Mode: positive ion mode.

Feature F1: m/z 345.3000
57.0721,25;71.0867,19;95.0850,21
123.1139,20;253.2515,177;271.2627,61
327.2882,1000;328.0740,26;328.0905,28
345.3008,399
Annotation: Ion formula C20H41O4+; adduct and structure open. Class: Glycerolipids. Estimated probability 1.00. tR 186 s.
Peak formulas, by exact mass: m/z 345.3008 precursor; m/z 327.2882 C20H39O3+ (loss of H2O); m/z 271.2627 C17H35O2+ (loss of C3H6O2); m/z 253.2515 C17H33O+ (loss of C3H8O3)

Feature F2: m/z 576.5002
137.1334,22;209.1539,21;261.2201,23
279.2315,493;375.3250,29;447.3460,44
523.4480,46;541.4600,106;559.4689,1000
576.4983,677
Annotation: Ion C36H66NO4+, likely [M+NH4]+ of C36H62O4; structure open. Class: Fatty Acyls. Estimated probability 0.98. tR 238 s.
Peak formulas, by exact mass: m/z 576.4983 precursor; m/z 559.4689 C36H63O4+ (loss of NH3); m/z 541.4600 C36H61O3+ (loss of H2O + NH3); m/z 523.4480 C36H59O2+ (loss of 2 H2O + NH3); m/z 447.3460 C28H47O4+; m/z 279.2315 C18H31O2+

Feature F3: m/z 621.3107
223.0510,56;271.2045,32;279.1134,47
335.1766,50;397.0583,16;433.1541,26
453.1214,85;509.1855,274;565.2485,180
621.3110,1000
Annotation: Ion C33H51O7P2+, likely [M+H]+ of C33H50O7P2; structure open. Class: Benzene and substituted derivatives. Estimated probability 0.94. tR 279 s.
Candidates for C33H50O7P2 [M+H]+, with the chance of each: CC(C)(C)c1ccc(OP2OCC3(CO2)COP(=O)(Oc2ccc(C(C)(C)C)cc2C(C)(C)C)OC3)c(C(C)(C)C)c1 0.30; CC(C)(C)c1ccc(OP2(=O)OCC3(CO2)COP(=O)(c2ccc(C(C)(C)C)cc2C(C)(C)C)OC3)c(C(C)(C)C)c1 (in silico) 0.04; other 0.66
Peak formulas, by exact mass: m/z 621.3110 precursor; m/z 565.2485 C29H43O7P2+ (loss of C4H8); m/z 509.1855 C25H35O7P2+; m/z 453.1214 C21H27O7P2+; m/z 433.1541 C19H31O7P2+; m/z 397.0583 C17H19O7P2+; m/z 335.1766 C19H28O3P+; m/z 279.1134 C15H20O3P+; m/z 271.2045 C19H27O+; m/z 223.0510 C11H12O3P+

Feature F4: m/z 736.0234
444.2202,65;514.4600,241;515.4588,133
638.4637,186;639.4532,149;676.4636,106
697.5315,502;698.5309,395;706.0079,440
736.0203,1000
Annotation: No annotation. tR 308 s.

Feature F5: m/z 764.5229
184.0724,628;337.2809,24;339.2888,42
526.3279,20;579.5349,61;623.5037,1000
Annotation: Ion formula C43H75NO8P+; adduct and structure open. Class: Glycerophospholipids. Estimated probability 0.99. tR 364 s.
Peak formulas, by exact mass: m/z 623.5037 C41H67O4+; m/z 579.5349 C37H71O4+; m/z 339.2888 C21H39O3+; m/z 184.0724 C5H15NO4P+

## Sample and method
Species: Homo sapiens
This injection: material: plasma
Project: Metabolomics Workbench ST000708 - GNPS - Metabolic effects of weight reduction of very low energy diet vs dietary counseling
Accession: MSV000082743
